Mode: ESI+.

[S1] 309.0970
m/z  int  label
291.0875  280
281.1177  240
177.0548  3501  C10H9O3+
171.1166  200
165.0553  300
149.0601  250
147.0442  9999  C9H7O2+
145.0285  1810  C9H5O2+
133.1015  200
129.0701  220
121.1015  230
119.0857  230
119.0495  2230  C8H7O+
117.0338  880  C8H5O+
109.1016  280
107.0859  260
105.0704  490  C8H9+
97.0290  3930  C5H5O2+
95.0862  250
93.0708  340
91.0548  880  C7H7+
89.0394  210
85.0291  440  C4H5O2+
81.0707  410  C6H9+
81.0343  290
79.0550  270
69.0343  570  C4H5O+
67.0550  230
57.0344  200
The ion is C15H17O7+. (p = 1.00). Collision energy 27.5.

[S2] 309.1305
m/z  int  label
309.1306  3510  precursor
269.1125  200
268.1051  460  C10H14N5O4+ (C2H3N lost)
178.0719  200
177.0884  9999  C7H9N6+
174.0765  260
162.0777  410  C7H8N5+
160.0619  5087  C7H6N5+
151.0621  230
150.0776  940  C6H8N5+
150.0552  340
148.0613  220
147.0441  270
138.0775  670  C5H8N5+
137.0698  740
137.0463  220
136.0619  6259  C5H6N5+
135.0666  940  C6H7N4+
135.0546  210
133.0504  420
129.1026  220
121.0511  390
109.0513  270
97.0289  290
85.0291  710  C4H5O2+
84.0813  420  C5H10N+
84.0451  200
73.0291  260
72.0815  280
70.0658  300
69.0341  290
57.0343  410  C3H5O+
Likely formula C12H16N6O4 ([M+H]+, ion C12H17N6O4+). (p = 0.78). Collision energy 27.5.

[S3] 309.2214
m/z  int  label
309.2213  6337  precursor
199.1482  1120  C15H19+
187.1485  1860  C14H19+
187.1120  1350  C13H15O+
185.1323  1130  C14H17+
183.1169  1160  C14H15+
173.1327  1730  C13H17+
171.1171  1820  C13H15+
169.1015  1560  C13H13+
159.1169  3679  C12H15+
157.1013  3200  C12H13+
147.1169  1100  C11H15+
145.1012  4809  C11H13+
143.0858  2671  C11H11+
142.0777  1200  C11H10+•
133.1013  4079  C10H13+
131.0858  3379  C10H11+
129.0702  1280  C10H9+
123.0808  1100  C8H11O+
121.1015  9999  C9H13+
119.0859  5810  C9H11+
117.0702  1789  C9H9+
109.1015  1660  C8H13+
109.0653  1210  C7H9O+
107.0860  3410  C8H11+
105.0703  7489  C8H9+
97.0653  2099  C6H9O+
95.0861  3459  C7H11+
95.0497  5361  C6H7O+
93.0704  7509  C7H9+
91.0549  3879  C7H7+
81.0706  4309  C6H9+
79.0549  2590  C6H7+
69.0707  1750  C5H9+
67.0551  2680  C5H7+
55.0551  1590  C4H7+
The ion is C22H29O+. (p = 0.97). Collision energy 27.5.

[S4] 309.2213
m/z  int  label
309.2211  9999  precursor
291.2101  1590
209.1324  1100  C16H17+
197.1325  1579  C15H17+
187.1483  2290  C14H19+
187.1119  1110  C13H15O+
183.1173  1250  C14H15+
173.1325  2040  C13H17+
171.1168  1720  C13H15+
169.1011  1899  C13H13+
159.1172  3520  C12H15+
157.1013  2580  C12H13+
147.1169  1050  C11H15+
145.1012  4370  C11H13+
143.0854  2130  C11H11+
135.1171  1510  C10H15+
133.1014  3340  C10H13+
131.0858  2629  C10H11+
129.0701  1600  C10H9+
121.1015  7768  C9H13+
119.0858  4809  C9H11+
117.0703  1429  C9H9+
109.1018  2149  C8H13+
109.0650  1170  C7H9O+
107.0860  3000  C8H11+
105.0704  6240  C8H9+
97.0654  2209  C6H9O+
95.0861  4099  C7H11+
95.0497  4140  C6H7O+
93.0704  5258  C7H9+
91.0548  3479  C7H7+
81.0706  3610  C6H9+
79.0549  2130  C6H7+
69.0708  1860  C5H9+
67.0550  2430  C5H7+
55.0551  1369  C4H7+
The ion is C22H29O+. (p = 0.97). Collision energy 27.5.

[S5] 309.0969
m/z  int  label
309.0977  330  precursor
291.0862  1450  C15H15O6+ (H2O lost)
177.0549  590  C10H9O3+
165.0547  380
147.0441  9999  C9H7O2+
145.0285  350
127.0393  200
125.0962  230
123.1170  250
121.1014  230
119.0858  200
119.0494  2170  C8H7O+
109.1017  340
109.0289  530  C6H5O2+
107.0859  350
97.1017  300
97.0289  390
95.0861  610  C7H11+
93.0705  350
91.0548  960  C7H7+
85.0290  450  C4H5O2+
81.0705  850  C6H9+
81.0342  1490  C5H5O+
79.0549  240
69.0707  540  C5H9+
69.0343  550  C4H5O+
67.0550  340
55.0551  290
The ion is C15H17O7+. Likely class: Cinnamic acids and derivatives. (p = 1.00). Collision energy 27.5.

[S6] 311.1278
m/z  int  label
311.1278  8568  precursor
296.1041  1080  C18H16O4+•
281.0813  940  C17H13O4+ (C2H6 lost)
280.1074  870
279.1017  8378  C18H15O3+ (CH4O lost)
264.0781  1010  C17H12O3+•
261.0924  390
253.0858  590  C16H13O3+ (C3H6O lost)
252.1105  570
251.1068  9237  C17H15O2+ (C2H4O2 lost)
248.0816  430
247.0754  2629  C17H11O2+ (C2H8O2 lost)
236.0831  1350  C16H12O2+•
235.0751  670  C16H11O2+ (C3H8O2 lost)
220.0868  800
219.0806  6679  C16H11O+ (C3H8O3 lost)
218.0731  1369  C16H10O+•
208.0890  460
207.0806  510  C15H11O+
191.0855  5331  C15H11+
190.0779  2209  C15H10+•
189.0701  380
187.0755  3379  C12H11O2+
175.0760  410  C11H11O2+
161.0597  1420  C10H9O2+
159.0804  970  C11H11O+
155.0492  720  C11H7O+
149.0600  590  C9H9O2+
137.0598  9999  C8H9O2+
133.0647  640  C9H9O+
129.0703  400  C10H9+
122.0364  930
109.0654  560  C7H9O+
105.0704  710  C8H9+
94.0420  350
91.0548  490  C7H7+
The ion is C19H19O4+. (p = 1.00). Collision energy 27.5.

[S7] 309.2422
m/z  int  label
309.2415  3249  precursor
291.2317  2510  C19H31O2+ (H2O lost)
277.2162  9999
259.2065  1510
241.1952  1680
163.1116  930
161.1324  1140  C12H17+
159.1168  1030  C12H15+
151.1118  560  C10H15O+
149.1326  1360  C11H17+
147.1169  1689  C11H15+
145.1012  1170  C11H13+
137.0961  690  C9H13O+
135.1168  5449  C10H15+
133.1012  1490  C10H13+
131.0856  990  C10H11+
125.0963  510  C8H13O+
121.1014  8739  C9H13+
119.0858  1390  C9H11+
111.0807  1429  C7H11O+
109.1014  1319  C8H13+
107.0859  2571  C8H11+
105.0703  1429  C8H9+
97.1017  590  C7H13+
97.0651  710  C6H9O+
95.0860  3479  C7H11+
93.0704  5141  C7H9+
91.0547  1870  C7H7+
85.0653  590  C5H9O+
83.0861  6078  C6H11+
81.0705  5698  C6H9+
79.0549  4209  C6H7+
69.9460  490
69.0707  1990  C5H9+
67.0550  5380  C5H7+
55.0551  2409  C4H7+
Level 3: related to FA 18:2;O, with +C (+12.0000 Da). Likely C19H32O3, observed as [M+H]+. The formula is firmer than the structure. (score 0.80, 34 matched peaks). Collision energy 27.5.

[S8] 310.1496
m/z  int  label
201.0076  470
185.0296  310
181.0441  990
166.0863  820  C9H12NO2+
164.0174  410
163.0602  300
147.0441  300
145.0494  970  C6H9O4+
131.0704  9999  C6H11O3+
127.0390  1250  C6H7O3+
120.0810  1910
116.9865  460
113.0601  9320  C6H9O2+
109.0288  330
98.9762  400
97.0290  1100  C5H5O2+
95.0497  1440  C6H7O+
87.0448  300
85.0655  1110  C5H9O+
85.0290  3930  C4H5O2+
84.0813  280
84.0452  590
78.0180  1250
76.0224  590
73.0293  340
71.0500  2639  C4H7O+
70.0659  370
70.0407  320
69.0456  300
69.0343  1140  C4H5O+
67.0550  1970  C5H7+
61.0291  470  C2H5O2+
60.0452  510
57.0707  460  C4H9+
57.0345  400  C3H5O+
56.9656  330
The ion is C12H24NO8+. (p = 1.00). Collision energy 27.5.

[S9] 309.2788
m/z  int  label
309.2798  3340  precursor
291.2687  2529  C20H35O+ (H2O lost)
273.2578  2729  C20H33+ (2 H2O lost)
163.1482  1070  C12H19+
161.1328  1660  C12H17+
149.1328  1700  C11H17+
147.1171  2480  C11H15+
147.0443  1200
137.1325  1460  C10H17+
135.1171  2010  C10H15+
133.1015  1860  C10H13+
129.0547  1510
123.1173  3620  C9H15+
121.1016  2790  C9H13+
119.0859  2030  C9H11+
111.1173  1190  C8H15+
111.0811  1020  C7H11O+
109.1016  4990  C8H13+
107.0860  2881  C8H11+
105.0704  3010  C8H9+
97.1018  2040  C7H13+
95.0861  9999  C7H11+
93.0705  4519  C7H9+
91.0549  1730  C7H7+
85.1018  950  C6H13+
85.0291  5971  C4H5O2+
83.0862  3491  C6H11+
83.0498  1110  C5H7O+
81.0706  9799  C6H9+
79.0549  2780  C6H7+
71.0864  2099  C5H11+
71.0500  1770  C4H7O+
69.0707  5580  C5H9+
67.0551  4460  C5H7+
57.0708  2920  C4H9+
55.0551  3069  C4H7+
The ion is C20H37O2+. (p = 1.00). Collision energy 27.5.

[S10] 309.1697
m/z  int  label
309.1698  7587  precursor
235.1326  1290  C14H19O3+ (C3H6O2 lost)
217.1226  4189  C14H17O2+ (C3H8O3 lost)
207.1382  1910  C13H19O2+
199.1116  1510  C14H15O+
189.1272  3840  C13H17O+
175.1119  2199  C12H15O+
171.1168  2469  C13H15+
161.1324  1930  C12H17+
157.1015  1550  C12H13+
147.1169  6679  C11H15+
147.0443  1440  C9H7O2+
145.1012  1090  C11H13+
143.0856  1070  C11H11+
139.0755  1390  C8H11O2+
133.1013  2590  C10H13+
127.0755  1070  C7H11O2+
121.0651  3210  C8H9O+
119.0858  4050  C9H11+
109.0652  1639  C7H9O+
107.0859  2390  C8H11+
105.0703  6982  C8H9+
99.0446  3181  C5H7O2+
97.0653  1760  C6H9O+
95.0861  1110  C7H11+
95.0497  1479  C6H7O+
93.0704  9999  C7H9+
91.0548  2340  C7H7+
85.0653  1420  C5H9O+
81.0706  4340  C6H9+
79.0549  2350  C6H7+
71.0499  1010  C4H7O+
69.0707  1070  C5H9+
67.0550  1000  C5H7+
57.0344  1639  C3H5O+
55.0551  1260  C4H7+
The ion is C17H25O5+. (p = 1.00). Collision energy 27.5.

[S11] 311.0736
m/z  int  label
311.0738  9999  precursor
271.1086  50
263.0407  70
251.0397  60
185.0432  590  C6H10NaO5+
185.0277  240
163.0394  60
149.0210  1949  C6H6NaO3+
95.0862  50
85.0291  120  C4H5O2+
84.0815  70
81.0704  50
70.0660  70
56.9657  50
55.0551  60
Likely formula C12H16O8 ([M+Na]+, ion C12H16NaO8+). (p = 0.97). Collision energy 27.5.
Candidates for C12H16O8 [M+Na]+, with the chance of each: Cc1occc(=O)c1OC1OC(CO)C(O)C(O)C1O (11%) | none of these (89%)

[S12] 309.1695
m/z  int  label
309.1702  6840  precursor
217.1225  3130  C14H17O2+ (C3H8O3 lost)
189.1276  3669  C13H17O+
177.0547  8090  C10H9O3+
175.1117  1550  C12H15O+
171.1168  1830  C13H15+
161.1326  2340  C12H17+
157.1012  1780  C12H13+
147.1168  6420  C11H15+
147.0443  1490  C9H7O2+
145.1011  1529  C11H13+
145.0285  4021  C9H5O2+
133.1013  3059  C10H13+
121.1013  1490  C9H13+
121.0651  2629  C8H9O+
119.0859  5048  C9H11+
109.1016  1839  C8H13+
109.0652  2149  C7H9O+
107.0860  2859  C8H11+
105.0703  7099  C8H9+
99.0445  2030  C5H7O2+
97.0652  1910  C6H9O+
97.0289  5068  C5H5O2+
95.0860  3039  C7H11+
95.0497  1440  C6H7O+
93.0705  9999  C7H9+
91.0548  3479  C7H7+
85.0654  2500  C5H9O+
85.0291  1800  C4H5O2+
81.0706  6440  C6H9+
79.0549  2519  C6H7+
71.0499  1689  C4H7O+
69.0707  2309  C5H9+
67.0551  2419  C5H7+
57.0344  1830  C3H5O+
55.0551  2370  C4H7+
The ion is C17H25O5+. (p = 1.00). Collision energy 27.5.

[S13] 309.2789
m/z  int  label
309.2790  3789  precursor
291.2682  1930  C20H35O+ (H2O lost)
177.0549  1739
153.1275  1310  C10H17O+
149.1326  1770  C11H17+
147.1170  780  C11H15+
147.0443  2040
145.0285  1200
139.1118  1090  C9H15O+
137.1324  1240  C10H17+
135.1170  1760  C10H15+
133.1013  730  C10H13+
123.1171  3769  C9H15+
121.1014  1820  C9H13+
119.0859  900  C9H11+
111.1172  2170  C8H15+
111.0808  2610  C7H11O+
109.1016  3391  C8H13+
107.0860  3139  C8H11+
105.0703  1400  C8H9+
99.0811  1030  C6H11O+
97.1016  940  C7H13+
97.0654  1110  C6H9O+
97.0290  1000  C5H5O2+
95.0861  7460  C7H11+
93.0705  3159  C7H9+
91.0548  890  C7H7+
85.0655  1410  C5H9O+
83.0862  2739  C6H11+
81.0706  8900  C6H9+
79.0549  960  C6H7+
69.0707  9999  C5H9+
69.0344  710  C4H5O+
67.0551  3191  C5H7+
57.0708  1579  C4H9+
55.0551  3059  C4H7+
The ion is C20H37O2+. (p = 1.00). Collision energy 27.5.

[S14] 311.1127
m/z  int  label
311.1139  4309  precursor
207.1016  7568  C12H15O3+
189.0912  8871  C12H13O2+
171.0808  3000  C12H11O+
163.0755  3940  C10H11O2+
161.0961  6669  C11H13O+
147.0805  3249  C10H11O+
143.0857  3930  C11H11+
137.0600  3840  C8H9O2+
135.0806  6279  C9H11O+
133.1013  3239  C10H13+
133.0652  3010  C9H9O+
131.0856  3300  C10H11+
128.0622  3640  C10H8+•
123.0809  3269  C8H11O+
121.0651  9838  C8H9O+
119.0859  4140  C9H11+
117.0702  4189  C9H9+
109.0651  4130  C7H9O+
107.0860  3950  C8H11+
107.0496  4650  C7H7O+
105.0704  8588  C8H9+
97.0290  5019  C5H5O2+
95.0861  4050  C7H11+
95.0498  7221  C6H7O+
93.0705  9999  C7H9+
91.0549  9511  C7H7+
87.0084  3510  C3H3O3+
85.0291  7421  C4H5O2+
83.0498  5058  C5H7O+
81.0706  8280  C6H9+
81.0342  3120  C5H5O+
79.0549  6259  C6H7+
69.0343  6821  C4H5O+
67.0550  3669  C5H7+
55.0187  2759  C3H3O+
Likely formula C15H18O7 ([M+H]+, ion C15H19O7+). (p = 0.84). Collision energy 27.5.

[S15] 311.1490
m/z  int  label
293.1377  990
279.1014  300
251.1066  340
219.0811  350
167.1070  1080  C10H15O2+
149.0962  3120  C10H13O+
137.0597  600  C8H9O2+
133.1011  570  C10H13+
131.0858  1260  C10H11+
127.0395  670  C6H7O3+
121.1014  9179  C9H13+
121.0651  380
119.0858  3210  C9H11+
111.0809  320
109.0290  980  C6H5O2+
107.0860  1820  C8H11+
107.0493  630  C7H7O+
105.0703  1319  C8H9+
99.0446  330
97.0289  820  C5H5O2+
95.0859  470  C7H11+
95.0497  680  C6H7O+
93.0704  9999  C7H9+
91.0548  2030  C7H7+
85.0291  1760  C4H5O2+
81.0705  870  C6H9+
81.0342  2390  C5H5O+
79.0549  2359  C6H7+
71.0499  360
69.0707  330
69.0343  2910  C4H5O+
67.0550  700  C5H7+
57.0343  630  C3H5O+
55.0551  470  C4H7+
55.0187  320
53.0395  420  C4H5+
The ion is C16H23O6+. (p = 0.99). Collision energy 27.5.

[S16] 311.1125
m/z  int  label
311.1124  5829  precursor
293.1025  2220  C15H17O6+ (H2O lost)
207.1016  7529  C12H15O3+
189.0911  7480  C12H13O2+
171.0803  3010  C12H11O+
163.0753  3549  C10H11O2+
161.0960  5439  C11H13O+
147.0807  3291  C10H11O+
145.0643  2159  C10H9O+
143.0854  2939  C11H11+
135.0805  6298  C9H11O+
133.1012  2529  C10H13+
131.0857  2170  C10H11+
123.0806  3899  C8H11O+
121.0651  8241  C8H9O+
119.0858  3559  C9H11+
117.0703  3081  C9H9+
109.0652  2771  C7H9O+
107.0859  3100  C8H11+
107.0495  2480  C7H7O+
105.0702  7309  C8H9+
97.0288  4250  C5H5O2+
95.0861  3210  C7H11+
95.0497  6508  C6H7O+
93.0704  9999  C7H9+
91.0548  6620  C7H7+
87.0084  3620  C3H3O3+
85.0291  6430  C4H5O2+
83.0498  4089  C5H7O+
81.0705  7031  C6H9+
81.0341  2910  C5H5O+
79.0549  6181  C6H7+
69.0343  5580  C4H5O+
68.9980  2250  C3HO2+
67.0550  2639  C5H7+
55.0187  2900  C3H3O+
Likely formula C15H18O7 ([M+H]+, ion C15H19O7+). (p = 0.84). Collision energy 27.5.

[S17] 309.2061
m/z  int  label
309.2077  940  precursor
191.1431  5131
173.1326  6191  C13H17+
165.1277  800
163.1483  620
158.1091  870
153.0907  860
149.1328  1839
147.1168  1629  C11H15+
145.1013  1260  C11H13+
135.1167  790  C10H15+
135.0806  1160  C9H11O+
133.1013  9369  C10H13+
131.0856  1949  C10H11+
123.1173  1670  C9H15+
123.0808  1610  C8H11O+
121.1014  3081  C9H13+
119.0857  2080  C9H11+
109.1016  1290  C8H13+
109.0654  1400  C7H9O+
107.0860  3650  C8H11+
105.0703  3300  C8H9+
99.0445  620  C5H7O2+
97.0652  820  C6H9O+
95.0860  1520  C7H11+
95.0497  3650  C6H7O+
93.0704  1980  C7H9+
91.0547  1269  C7H7+
83.0861  670  C6H11+
83.0498  9999  C5H7O+
81.0705  2230  C6H9+
79.0549  1050  C6H7+
71.0499  590  C4H7O+
69.0706  1210  C5H9+
67.0552  1090  C5H7+
55.0551  4790  C4H7+
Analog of Sterebin A (CC(=O)C=CC1C(C)(O)C(O)C(O)C2C(C)(C)CCCC21C); mass difference -2.0157, -H2. So [M+H]+ of C18H28O4. Treat the relationship as a lead only. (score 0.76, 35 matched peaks). Collision energy 27.5.

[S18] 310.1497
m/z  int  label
292.1377  390
202.1076  240
148.0968  7250  C6H14NO3+
145.0497  320
127.0391  460  C6H7O3+
109.0287  300
102.0918  9999  C5H12NO+
97.0288  770  C5H5O2+
86.0969  200
85.0290  3091  C4H5O2+
84.0814  290
81.0340  260
74.0244  830  C2H4NO2+
73.0291  210
70.0658  310
70.0295  370
69.0707  510  C5H9+
69.0343  770  C4H5O+
61.0292  390
60.0452  260
57.0708  580  C4H9+
57.0342  270
The ion is C12H24NO8+. (p = 1.00). Collision energy 27.5.

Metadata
Organism listed for the study: Solidago canadensis
MS platform: Q Exactive
Project: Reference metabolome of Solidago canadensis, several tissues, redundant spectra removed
